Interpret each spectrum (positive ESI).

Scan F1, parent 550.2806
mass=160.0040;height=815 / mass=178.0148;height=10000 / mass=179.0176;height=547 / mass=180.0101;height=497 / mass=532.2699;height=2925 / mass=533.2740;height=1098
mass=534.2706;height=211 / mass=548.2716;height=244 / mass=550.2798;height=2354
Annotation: C27H45NNaO7S+; most likely C27H45NO7S as [M+Na]+. No structure assigned. Likely class: Steroids and steroid derivatives. (p = 0.99). It comes off at 5.0 min.
Ranked candidates for C27H45NO7S [M+Na]+: CC(CCC(=O)NC(CO)CS(=O)(=O)O)C1CCC2C3C(O)CC4CC(=O)CCC4(C)C3CCC12C (in silico) (0.14); other (0.86)
Fragment ions: m/z 160.0040 C3H7NNaO3S+; m/z 178.0148 C3H9NNaO4S+; m/z 180.0101 C8H6NO2S+; m/z 532.2699 C27H43NNaO6S+ (loss of H2O); m/z 550.2798 precursor

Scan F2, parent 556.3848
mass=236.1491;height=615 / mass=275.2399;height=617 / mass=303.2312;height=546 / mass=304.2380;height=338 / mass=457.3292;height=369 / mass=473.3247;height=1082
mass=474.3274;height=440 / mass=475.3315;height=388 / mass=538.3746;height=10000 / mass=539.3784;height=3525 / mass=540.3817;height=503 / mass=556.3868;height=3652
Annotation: Best ion formula, uncertain: C30H54NO8+. (p = 0.69). It comes off at 5.1 min.
Fragment ions: m/z 236.1491 C10H22NO5+; m/z 303.2312 C20H31O2+; m/z 473.3247 C29H45O5+ (loss of CH9NO3); m/z 538.3746 C30H52NO7+ (loss of H2O); m/z 556.3868 precursor

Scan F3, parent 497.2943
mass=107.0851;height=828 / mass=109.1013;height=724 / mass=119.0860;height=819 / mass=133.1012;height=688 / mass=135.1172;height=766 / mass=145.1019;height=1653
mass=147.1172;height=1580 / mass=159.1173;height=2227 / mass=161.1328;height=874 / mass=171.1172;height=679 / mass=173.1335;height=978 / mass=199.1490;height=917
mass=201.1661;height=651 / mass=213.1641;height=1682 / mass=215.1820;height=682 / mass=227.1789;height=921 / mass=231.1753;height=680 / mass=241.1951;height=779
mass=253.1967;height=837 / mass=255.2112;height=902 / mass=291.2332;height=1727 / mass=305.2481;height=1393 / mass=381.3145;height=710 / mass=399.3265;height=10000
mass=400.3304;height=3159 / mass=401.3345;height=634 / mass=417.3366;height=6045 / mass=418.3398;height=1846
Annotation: Putatively CARP toxin (C27H48O8S, [M+H-2H2O]+): CC(CCCC(CO)COS(=O)(=O)O)C1CCC2C3C(O)CC4CC(O)CCC4(C)C3CC(O)C12C. It comes off at 5.5 min.
Fragment ions: m/z 107.0851 C8H11+; m/z 109.1013 C8H13+; m/z 119.0860 C9H11+; m/z 133.1012 C10H13+; m/z 135.1172 C10H15+; m/z 145.1019 C11H13+; m/z 147.1172 C11H15+; m/z 159.1173 C12H15+; m/z 161.1328 C12H17+; m/z 171.1172 C13H15+; m/z 199.1490 C15H19+; m/z 201.1661 C12H25S+; m/z 213.1641 C16H21+; m/z 215.1820 C13H27S+; m/z 227.1789 C17H23+; m/z 231.1753 C16H23O+; m/z 241.1951 C18H25+; m/z 253.1967 C16H29S+; m/z 255.2112 C19H27+; m/z 305.2481 C20H33O2+; m/z 399.3265 C27H43O2+ (loss of H2O4S); m/z 417.3366 C27H45O3+ (loss of SO3)

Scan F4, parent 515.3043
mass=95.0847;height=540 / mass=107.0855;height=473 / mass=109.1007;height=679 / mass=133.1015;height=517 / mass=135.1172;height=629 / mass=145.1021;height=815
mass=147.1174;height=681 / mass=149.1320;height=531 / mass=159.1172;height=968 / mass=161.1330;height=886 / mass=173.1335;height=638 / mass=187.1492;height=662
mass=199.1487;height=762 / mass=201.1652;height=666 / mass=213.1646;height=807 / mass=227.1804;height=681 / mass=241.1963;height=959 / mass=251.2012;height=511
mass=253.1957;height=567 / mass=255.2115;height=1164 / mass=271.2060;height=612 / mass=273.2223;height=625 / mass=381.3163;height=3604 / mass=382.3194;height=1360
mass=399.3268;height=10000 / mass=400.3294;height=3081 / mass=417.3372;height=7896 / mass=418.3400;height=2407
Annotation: Ion formula C27H47O7S+; adduct and structure open. Likely class: Steroids and steroid derivatives. (p = 1.00). It comes off at 5.7 min.
Fragment ions: m/z 95.0847 C7H11+; m/z 107.0855 C8H11+; m/z 109.1007 C8H13+; m/z 133.1015 C10H13+; m/z 135.1172 C10H15+; m/z 147.1174 C11H15+; m/z 149.1320 C11H17+; m/z 159.1172 C12H15+; m/z 161.1330 C12H17+; m/z 199.1487 C15H19+; m/z 213.1646 C16H21+; m/z 227.1804 C17H23+; m/z 241.1963 C18H25+; m/z 251.2012 C16H27O2+; m/z 253.1957 C19H25+; m/z 255.2115 C19H27+; m/z 271.2060 C19H27O+; m/z 273.2223 C19H29O+; m/z 381.3163 C24H45OS+; m/z 399.3268 C24H47O2S+; m/z 417.3372 C27H45O3+ (loss of H2O4S)

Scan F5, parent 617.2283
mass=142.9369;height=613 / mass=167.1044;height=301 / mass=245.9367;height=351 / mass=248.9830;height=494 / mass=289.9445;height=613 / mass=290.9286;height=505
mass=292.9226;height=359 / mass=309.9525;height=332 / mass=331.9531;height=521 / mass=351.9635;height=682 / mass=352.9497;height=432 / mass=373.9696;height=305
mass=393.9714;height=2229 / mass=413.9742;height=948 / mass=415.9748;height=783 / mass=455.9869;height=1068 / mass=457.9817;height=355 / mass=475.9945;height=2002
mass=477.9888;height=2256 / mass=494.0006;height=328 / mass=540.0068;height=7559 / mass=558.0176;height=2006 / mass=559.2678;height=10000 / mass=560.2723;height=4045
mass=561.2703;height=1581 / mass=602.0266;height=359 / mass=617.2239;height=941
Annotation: Unassigned. It comes off at 5.8 min.

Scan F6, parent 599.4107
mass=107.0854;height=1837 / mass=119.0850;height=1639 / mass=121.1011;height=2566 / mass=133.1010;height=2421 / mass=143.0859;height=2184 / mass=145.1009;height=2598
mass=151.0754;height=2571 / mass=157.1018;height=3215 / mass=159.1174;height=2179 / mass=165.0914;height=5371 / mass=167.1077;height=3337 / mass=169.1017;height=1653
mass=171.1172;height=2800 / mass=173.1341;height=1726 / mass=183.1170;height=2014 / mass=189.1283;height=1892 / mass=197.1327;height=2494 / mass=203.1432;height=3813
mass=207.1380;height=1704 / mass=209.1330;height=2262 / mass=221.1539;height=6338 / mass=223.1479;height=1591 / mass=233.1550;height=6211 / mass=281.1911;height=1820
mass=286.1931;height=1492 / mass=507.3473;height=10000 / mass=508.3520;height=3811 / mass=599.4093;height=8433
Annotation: Ion formula C40H55O4+; adduct and structure open. (p = 0.95). It comes off at 6.0 min.
Fragment ions: m/z 107.0854 C8H11+; m/z 119.0850 C9H11+; m/z 121.1011 C9H13+; m/z 133.1010 C10H13+; m/z 143.0859 C11H11+; m/z 145.1009 C11H13+; m/z 151.0754 C9H11O2+; m/z 157.1018 C12H13+; m/z 159.1174 C12H15+; m/z 165.0914 C10H13O2+; m/z 169.1017 C13H13+; m/z 171.1172 C13H15+; m/z 183.1170 C14H15+; m/z 189.1283 C13H17O+; m/z 197.1327 C15H17+; m/z 203.1432 C14H19O+; m/z 207.1380 C13H19O2+; m/z 209.1330 C16H17+; m/z 221.1539 C14H21O2+; m/z 223.1479 C17H19+; m/z 281.1911 C20H25O+; m/z 286.1931 C19H26O2+•; m/z 507.3473 C33H47O4+ (loss of C7H8); m/z 599.4093 precursor

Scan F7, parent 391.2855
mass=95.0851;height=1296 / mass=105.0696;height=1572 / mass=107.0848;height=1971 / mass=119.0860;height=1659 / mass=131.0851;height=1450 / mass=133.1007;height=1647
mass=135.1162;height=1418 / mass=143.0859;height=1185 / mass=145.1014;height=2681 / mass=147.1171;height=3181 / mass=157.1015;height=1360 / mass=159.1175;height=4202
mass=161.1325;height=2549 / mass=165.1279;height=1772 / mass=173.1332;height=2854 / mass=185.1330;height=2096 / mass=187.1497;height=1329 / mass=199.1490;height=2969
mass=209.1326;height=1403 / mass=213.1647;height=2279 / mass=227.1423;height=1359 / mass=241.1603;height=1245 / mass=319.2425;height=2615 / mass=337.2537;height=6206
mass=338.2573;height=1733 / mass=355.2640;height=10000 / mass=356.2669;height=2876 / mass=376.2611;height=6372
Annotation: Ion formula C24H39O4+; adduct and structure open. Likely class: Steroids and steroid derivatives. (p = 1.00). It comes off at 6.0 min.
Fragment ions: m/z 95.0851 C7H11+; m/z 105.0696 C8H9+; m/z 107.0848 C8H11+; m/z 119.0860 C9H11+; m/z 131.0851 C10H11+; m/z 133.1007 C10H13+; m/z 135.1162 C10H15+; m/z 143.0859 C11H11+; m/z 145.1014 C11H13+; m/z 147.1171 C11H15+; m/z 157.1015 C12H13+; m/z 159.1175 C12H15+; m/z 161.1325 C12H17+; m/z 165.1279 C11H17O+; m/z 173.1332 C13H17+; m/z 185.1330 C14H17+; m/z 199.1490 C15H19+; m/z 209.1326 C16H17+; m/z 213.1647 C16H21+; m/z 319.2425 C24H31+ (loss of H8O4); m/z 337.2537 C24H33O+ (loss of 3 H2O); m/z 355.2640 C24H35O2+ (loss of 2 H2O); m/z 376.2611 C23H36O4+•

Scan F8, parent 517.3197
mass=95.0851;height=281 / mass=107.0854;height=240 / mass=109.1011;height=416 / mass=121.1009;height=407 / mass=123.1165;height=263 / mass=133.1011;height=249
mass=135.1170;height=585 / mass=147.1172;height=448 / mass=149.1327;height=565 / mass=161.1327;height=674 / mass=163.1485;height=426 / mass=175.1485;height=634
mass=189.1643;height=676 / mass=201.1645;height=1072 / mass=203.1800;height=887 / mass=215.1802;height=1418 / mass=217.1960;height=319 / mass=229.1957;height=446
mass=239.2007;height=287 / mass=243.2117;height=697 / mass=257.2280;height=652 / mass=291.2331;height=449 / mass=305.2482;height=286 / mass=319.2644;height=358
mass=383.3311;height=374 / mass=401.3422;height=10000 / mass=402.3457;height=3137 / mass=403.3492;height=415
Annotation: C27H49O7S+; most likely C27H48O7S as [M+H]+. No structure assigned. Likely class: Steroids and steroid derivatives. (p = 0.94). It comes off at 6.0 min.
Ranked candidates for C27H48O7S [M+H]+: CC(CO)CCCC(C)C1CCC2C3C(O)CC4C(O)C(OS(=O)(=O)O)CCC4(C)C3CCC12C (0.07); CC(CCCC(CO)COS(=O)(=O)O)C1CCC2C3C(O)CC4CC(O)CCC4(C)C3CCC12C (in silico) (0.07); CC(CCCC(C)C1CCC2C3C(O)CC4C(O)C(O)CCC4(C)C3CCC12C)COS(=O)(=O)O (0.05); other (0.81)
Fragment ions: m/z 109.1011 C8H13+; m/z 121.1009 C9H13+; m/z 135.1170 C10H15+; m/z 147.1172 C11H15+; m/z 149.1327 C11H17+; m/z 161.1327 C12H17+; m/z 163.1485 C12H19+; m/z 175.1485 C13H19+; m/z 189.1643 C14H21+; m/z 201.1645 C15H21+; m/z 203.1800 C15H23+; m/z 215.1802 C16H23+; m/z 229.1957 C17H25+; m/z 243.2117 C18H27+; m/z 257.2280 C16H33S+; m/z 401.3422 C24H49O2S+

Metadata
Organism: Kyphosus hawaiiensis
MS platform: maXis
Preparation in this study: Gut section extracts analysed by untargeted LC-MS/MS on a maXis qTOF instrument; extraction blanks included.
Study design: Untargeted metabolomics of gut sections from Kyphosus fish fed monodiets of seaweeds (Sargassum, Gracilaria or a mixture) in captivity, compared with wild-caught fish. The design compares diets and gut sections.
Sample metadata: material: gut (foregut or midgut); setting: farmed; treatment: Sargassum diet
Data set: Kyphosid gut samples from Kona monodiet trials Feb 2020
